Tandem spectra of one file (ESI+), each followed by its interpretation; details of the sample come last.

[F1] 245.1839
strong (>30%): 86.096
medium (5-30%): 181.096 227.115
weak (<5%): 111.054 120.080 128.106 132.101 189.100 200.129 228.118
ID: Ion C12H25N2O3+, likely [M+H]+ of C12H24N2O3; structure open. Likely class: Carboxylic acids and derivatives. Estimated probability 0.96. It comes off at 1.7 min.
Candidates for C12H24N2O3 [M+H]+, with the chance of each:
  Leucylleucine, CC(C)CC(N)C(=O)NC(CC(C)C)C(=O)O: 0.30
  H-Leu-Ile-OH, CCC(C)C(NC(=O)C(N)CC(C)C)C(=O)O: 0.05
  Isoleucylisoleucine, CCC(C)C(N)C(=O)NC(C(=O)O)C(C)CC: 0.03
  H-Ile-Leu-OH, CCC(C)C(N)C(=O)NC(CC(C)C)C(=O)O: 0.03
  not listed: 0.59
Assigned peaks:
  86.096: C5H12N+

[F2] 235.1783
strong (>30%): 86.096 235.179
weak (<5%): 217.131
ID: Ion C14H23N2O+, likely [M+H]+ of C14H22N2O; structure open. Likely class: Benzene and substituted derivatives. Estimated probability 0.98. It comes off at 1.9 min.
Assigned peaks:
  86.096: C5H12N+
  235.179: precursor

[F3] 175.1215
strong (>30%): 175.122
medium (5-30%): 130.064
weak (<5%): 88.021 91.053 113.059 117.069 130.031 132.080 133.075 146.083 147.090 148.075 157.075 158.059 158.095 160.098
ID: Ion C11H15N2+, likely [M+H]+ of C11H14N2; structure open. Estimated probability 0.78. It comes off at 1.9 min.
Candidates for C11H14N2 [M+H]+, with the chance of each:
  Gramine, CN(C)Cc1c[nH]c2ccccc12: 0.14
  not listed: 0.86
Assigned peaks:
  130.064: C9H8N+ (loss of C2H7N)
  133.075: C8H9N2+ (loss of C3H6)
  147.090: C9H11N2+ (loss of C2H4)
  158.095: C11H12N+ (loss of NH3)
  160.098: C10H12N2+•
  175.122: precursor

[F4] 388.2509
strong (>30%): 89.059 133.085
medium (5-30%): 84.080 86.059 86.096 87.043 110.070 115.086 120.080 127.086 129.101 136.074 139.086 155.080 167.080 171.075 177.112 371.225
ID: Composition C16H38NO9+; not identified further. Likely class: Organooxygen compounds. Estimated probability 0.99. It comes off at 1.9 min.
Assigned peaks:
  87.043: C4H7O2+
  89.059: C4H9O2+
  133.085: C6H13O3+
  177.112: C8H17O4+
  371.225: C16H35O9+ (loss of NH3)

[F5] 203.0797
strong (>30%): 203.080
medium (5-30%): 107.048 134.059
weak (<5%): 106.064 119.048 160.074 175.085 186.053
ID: Composition C11H11N2O2+; not identified further. Estimated probability 1.00. It comes off at 1.9 min.
Assigned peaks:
  106.064: C7H8N+ (loss of C4H3NO2)
  107.048: C7H7O+ (loss of C4H4N2O)
  119.048: C8H7O+ (loss of C3H4N2O)
  134.059: C8H8NO+ (loss of C3H3NO)
  160.074: C10H10NO+ (loss of HNCO)
  175.085: C10H11N2O+ (loss of CO)
  186.053: C11H8NO2+ (loss of NH3)
  203.080: precursor

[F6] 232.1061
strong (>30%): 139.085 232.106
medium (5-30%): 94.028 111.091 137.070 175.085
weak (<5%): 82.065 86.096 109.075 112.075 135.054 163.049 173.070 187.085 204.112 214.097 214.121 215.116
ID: Ion C12H14N3O2+, likely [M+H]+ of C12H13N3O2; structure open. Estimated probability 0.93. It comes off at 2.0 min.
Assigned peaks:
  82.065: C5H8N+
  94.028: C5H4NO+
  109.075: C6H9N2+
  111.091: C6H11N2+
  112.075: C6H10NO+
  135.054: C7H7N2O+ (loss of C5H7NO)
  137.070: C7H9N2O+ (loss of C5H5NO)
  139.085: C7H11N2O+ (loss of C5H3NO)
  173.070: C10H9N2O+ (loss of C2H5NO)
  175.085: C10H11N2O+ (loss of C2H3NO)
  187.085: C11H11N2O+ (loss of CH3NO)
  204.112: C11H14N3O+ (loss of CO)
  232.106: precursor

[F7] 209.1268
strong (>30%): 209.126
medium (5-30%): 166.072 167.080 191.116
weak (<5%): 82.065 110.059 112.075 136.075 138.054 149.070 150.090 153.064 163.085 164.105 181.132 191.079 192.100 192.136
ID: Composition C11H17N2O2+; not identified further. Estimated probability 0.91. It comes off at 2.0 min.
Assigned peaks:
  82.065: C5H8N+
  110.059: C6H8NO+ (loss of C5H9NO)
  112.075: C6H10NO+ (loss of C5H7NO)
  136.075: C8H10NO+ (loss of C3H7NO)
  138.054: C7H8NO2+ (loss of C4H9N)
  149.070: C8H9N2O+ (loss of C3H8O)
  150.090: C9H12NO+ (loss of C2H5NO)
  153.064: C7H9N2O2+ (loss of C4H8)
  163.085: C9H11N2O+ (loss of C2H6O)
  164.105: C10H14NO+ (loss of CH3NO)
  166.072: C8H10N2O2+•
  167.080: C8H11N2O2+ (loss of C3H6)
  181.132: C10H17N2O+ (loss of CO)
  191.116: C11H15N2O+ (loss of H2O)
  192.100: C11H14NO2+ (loss of NH3)
  209.126: precursor

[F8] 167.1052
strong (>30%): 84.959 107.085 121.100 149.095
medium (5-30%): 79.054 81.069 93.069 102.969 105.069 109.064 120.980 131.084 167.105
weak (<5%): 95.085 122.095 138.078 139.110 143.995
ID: Composition C10H15O2+; not identified further. May be an in-source fragment. Estimated probability 1.00. It comes off at 2.2 min.
Assigned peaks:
  79.054: C6H7+ (loss of C4H8O2)
  81.069: C6H9+ (loss of C4H6O2)
  93.069: C7H9+ (loss of C3H6O2)
  95.085: C7H11+ (loss of C3H4O2)
  105.069: C8H9+ (loss of C2H6O2)
  107.085: C8H11+ (loss of C2H4O2)
  109.064: C7H9O+ (loss of C3H6O)
  121.100: C9H13+ (loss of CH2O2)
  131.084: C10H11+ (loss of 2 H2O)
  139.110: C9H15O+ (loss of CO)
  149.095: C10H13O+ (loss of H2O)
  167.105: precursor

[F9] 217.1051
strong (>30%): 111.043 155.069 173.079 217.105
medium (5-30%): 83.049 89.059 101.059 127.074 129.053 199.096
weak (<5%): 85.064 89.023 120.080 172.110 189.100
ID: Composition C10H17O5+; not identified further. Estimated probability 0.99. It comes off at 2.2 min.
Assigned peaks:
  83.049: C5H7O+
  89.059: C4H9O2+
  101.059: C5H9O2+
  111.043: C6H7O2+
  127.074: C7H11O2+ (loss of C3H6O3)
  129.053: C6H9O3+ (loss of C4H8O2)
  155.069: C8H11O3+ (loss of C2H6O2)
  173.079: C8H13O4+ (loss of C2H4O)
  217.105: precursor

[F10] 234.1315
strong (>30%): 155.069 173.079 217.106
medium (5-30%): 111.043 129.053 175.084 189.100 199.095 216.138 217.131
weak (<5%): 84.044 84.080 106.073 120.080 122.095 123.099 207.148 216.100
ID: Composition C10H20NO5+; not identified further. Estimated probability 1.00. It comes off at 2.2 min.
Assigned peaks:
  111.043: C6H7O2+
  129.053: C6H9O3+
  155.069: C8H11O3+ (loss of C2H9NO2)
  173.079: C8H13O4+ (loss of C2H7NO)
  199.095: C10H15O4+ (loss of H2O + NH3)
  217.106: C10H17O5+ (loss of NH3)

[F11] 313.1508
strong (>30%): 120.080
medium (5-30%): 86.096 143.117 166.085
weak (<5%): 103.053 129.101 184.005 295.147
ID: Phe-Phe, NC(Cc1ccccc1)C(=O)NC(Cc1ccccc1)C(=O)O or a close isomer (C18H20N2O3, [M+H]+). Likely class: Carboxylic acids and derivatives. Estimated probability 0.94. It comes off at 2.3 min.
Candidates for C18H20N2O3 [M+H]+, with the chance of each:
  Phe-Phe, NC(Cc1ccccc1)C(=O)NC(Cc1ccccc1)C(=O)O: 0.94
  not listed: 0.06
Assigned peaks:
  86.096: C5H12N+
  120.080: C8H10N+
  143.117: C7H15N2O+
  166.085: C9H12NO2+

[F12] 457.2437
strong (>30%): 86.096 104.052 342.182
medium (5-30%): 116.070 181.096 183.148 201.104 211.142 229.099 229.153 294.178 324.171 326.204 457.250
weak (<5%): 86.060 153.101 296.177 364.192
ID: Ion C21H37N4O5S+, likely [M+H]+ of C21H36N4O5S; structure open. Likely class: Polypeptides. Estimated probability 0.99. It comes off at 2.3 min.
Candidates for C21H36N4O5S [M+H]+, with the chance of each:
  CSCCC(N)C(=O)N1CCCC1C(=O)NC(CC(C)C)C(=O)N1CCCC1C(=O)O (in silico): 0.09
  CCC(C)C(NC(=O)C1CCCN1C(=O)C(N)CCSC)C(=O)N1CCCC1C(=O)O (in silico): 0.05
  not listed: 0.86
Assigned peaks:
  86.096: C5H12N+
  104.052: C4H10NS+
  116.070: C5H10NO2+
  181.096: C9H13N2O2+
  183.148: C10H19N2O+
  201.104: C9H17N2OS+
  211.142: C11H19N2O2+
  229.153: C11H21N2O3+
  294.178: C15H24N3O3+
  324.171: C16H26N3O2S+
  326.204: C16H28N3O4+
  342.182: C16H28N3O3S+

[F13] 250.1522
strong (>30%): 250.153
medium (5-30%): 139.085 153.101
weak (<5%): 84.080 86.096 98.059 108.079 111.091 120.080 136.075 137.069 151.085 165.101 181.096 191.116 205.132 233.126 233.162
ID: Composition C13H20N3O2+; not identified further. Estimated probability 0.93. It comes off at 2.3 min.
Assigned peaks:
  84.080: C5H10N+
  86.096: C5H12N+
  98.059: C5H8NO+
  108.079: C7H10N+
  111.091: C6H11N2+
  120.080: C8H10N+
  136.075: C8H10NO+
  137.069: C7H9N2O+
  139.085: C7H11N2O+
  151.085: C8H11N2O+ (loss of C5H9NO)
  153.101: C8H13N2O+ (loss of C5H7NO)
  165.101: C9H13N2O+ (loss of C4H7NO)
  181.096: C9H13N2O2+ (loss of C4H7N)
  191.116: C11H15N2O+ (loss of C2H5NO)
  205.132: C12H17N2O+ (loss of CH3NO)
  233.126: C13H17N2O2+ (loss of NH3)
  250.153: precursor

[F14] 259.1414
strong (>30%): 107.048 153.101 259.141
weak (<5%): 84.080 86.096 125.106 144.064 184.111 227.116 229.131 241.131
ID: Ion C15H19N2O2+, likely [M+H]+ of C15H18N2O2; structure open. Estimated probability 0.75. It comes off at 2.3 min.
Assigned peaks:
  107.048: C7H7O+
  153.101: C8H13N2O+
  241.131: C15H17N2O+ (loss of H2O)
  259.141: precursor

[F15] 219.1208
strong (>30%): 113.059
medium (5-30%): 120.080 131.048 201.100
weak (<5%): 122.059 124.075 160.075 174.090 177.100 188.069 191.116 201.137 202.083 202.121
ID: Ion C10H19O5+, likely [M+H]+ of C10H18O5; structure open. Estimated probability 0.94. It comes off at 2.3 min.
Candidates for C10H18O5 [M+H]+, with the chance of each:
  CC(=O)CCCC(=O)OCCOCCO (in silico): 0.07
  2-[2-(2-hydroxyethoxy)ethoxy]ethyl 2-methylprop-2-enoate, C=C(C)C(=O)OCCOCCOCCO: 0.07
  O=C(OCCOCCOCCO)C1CC1 (in silico): 0.07
  not listed: 0.79
Assigned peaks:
  113.059: C6H9O2+
  131.048: C9H7O+ (loss of CH12O4)

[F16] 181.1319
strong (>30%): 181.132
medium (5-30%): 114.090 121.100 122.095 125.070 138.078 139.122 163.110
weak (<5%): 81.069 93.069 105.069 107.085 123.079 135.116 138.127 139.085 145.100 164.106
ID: Composition C10H17N2O+; not identified further. Estimated probability 0.98. It comes off at 2.4 min.
Assigned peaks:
  81.069: C6H9+
  93.069: C7H9+ (loss of C3H8N2O)
  105.069: C8H9+ (loss of C2H8N2O)
  107.085: C8H11+ (loss of C2H6N2O)
  114.090: C6H12NO+ (loss of C4H5N)
  121.100: C9H13+ (loss of CH4N2O)
  122.095: C8H12N+ (loss of C2H5NO)
  123.079: C8H11O+ (loss of C2H6N2)
  125.070: C6H9N2O+ (loss of C4H8)
  138.078: C7H10N2O+•
  138.127: C9H16N+ (loss of HNCO)
  139.085: C7H11N2O+ (loss of C3H6)
  139.122: C8H15N2+ (loss of C2H2O)
  164.106: C10H14NO+ (loss of NH3)
  181.132: precursor

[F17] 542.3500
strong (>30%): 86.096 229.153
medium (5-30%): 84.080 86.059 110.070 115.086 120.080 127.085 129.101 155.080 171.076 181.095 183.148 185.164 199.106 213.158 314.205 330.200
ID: Ion C26H48N5O7+, likely [M+H]+ of C26H47N5O7; structure open. Likely class: Polypeptides. Estimated probability 0.99. It comes off at 2.4 min.
Assigned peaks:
  84.080: C5H10N+
  86.059: C4H8NO+
  86.096: C5H12N+
  110.070: C5H8N3+
  115.086: C5H11N2O+
  120.080: C8H10N+
  127.085: C6H11N2O+
  129.101: C6H13N2O+
  155.080: C7H11N2O2+
  171.076: C7H11N2O3+
  181.095: C9H13N2O2+
  183.148: C10H19N2O+
  185.164: C10H21N2O+
  199.106: C9H15N2O3+
  213.158: C11H21N2O2+
  229.153: C11H21N2O3+
  314.205: C15H28N3O4+
  330.200: C15H28N3O5+

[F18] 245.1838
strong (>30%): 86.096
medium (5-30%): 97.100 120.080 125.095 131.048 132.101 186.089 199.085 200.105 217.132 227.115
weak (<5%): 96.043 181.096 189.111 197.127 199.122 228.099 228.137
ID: Ion C12H25N2O3+, likely [M+H]+ of C12H24N2O3; structure open. Likely class: Carboxylic acids and derivatives. Estimated probability 0.94. It comes off at 2.4 min.
Candidates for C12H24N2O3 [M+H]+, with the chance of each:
  Leucylleucine, CC(C)CC(N)C(=O)NC(CC(C)C)C(=O)O: 0.17
  H-Leu-Ile-OH, CCC(C)C(NC(=O)C(N)CC(C)C)C(=O)O: 0.06
  Isoleucylisoleucine, CCC(C)C(N)C(=O)NC(C(=O)O)C(C)CC: 0.03
  not listed: 0.74
Assigned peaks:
  86.096: C5H12N+
  96.043: C5H6NO+
  97.100: C7H13+
  120.080: C8H10N+
  125.095: C8H13O+
  131.048: C9H7O+
  132.101: C6H14NO2+

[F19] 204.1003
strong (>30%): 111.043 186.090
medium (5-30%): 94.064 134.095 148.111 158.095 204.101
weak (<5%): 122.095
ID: Ion C12H14NO2+, likely [M+H]+ of C12H13NO2; structure open. Estimated probability 0.86. It comes off at 2.5 min.
Assigned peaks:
  94.064: C6H8N+
  111.043: C6H7O2+ (loss of C6H7N)
  134.095: C9H12N+ (loss of C3H2O2)
  148.111: C10H14N+ (loss of C2O2)
  158.095: C11H12N+ (loss of CH2O2)
  186.090: C12H12NO+ (loss of H2O)
  204.101: precursor

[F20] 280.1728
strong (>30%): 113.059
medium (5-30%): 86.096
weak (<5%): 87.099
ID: Best ion formula, uncertain: C12H26NO6+. Estimated probability 0.57. It comes off at 2.5 min.
Assigned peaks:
  113.059: C6H9O2+

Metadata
Sample origin: Homo sapiens
Acquired on: Q Exactive
Clinical group: no disease reported
Material: tooth powder
Extract: methanol-water (1:1)
Method: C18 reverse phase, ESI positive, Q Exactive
Study: phase2 1000 teeth
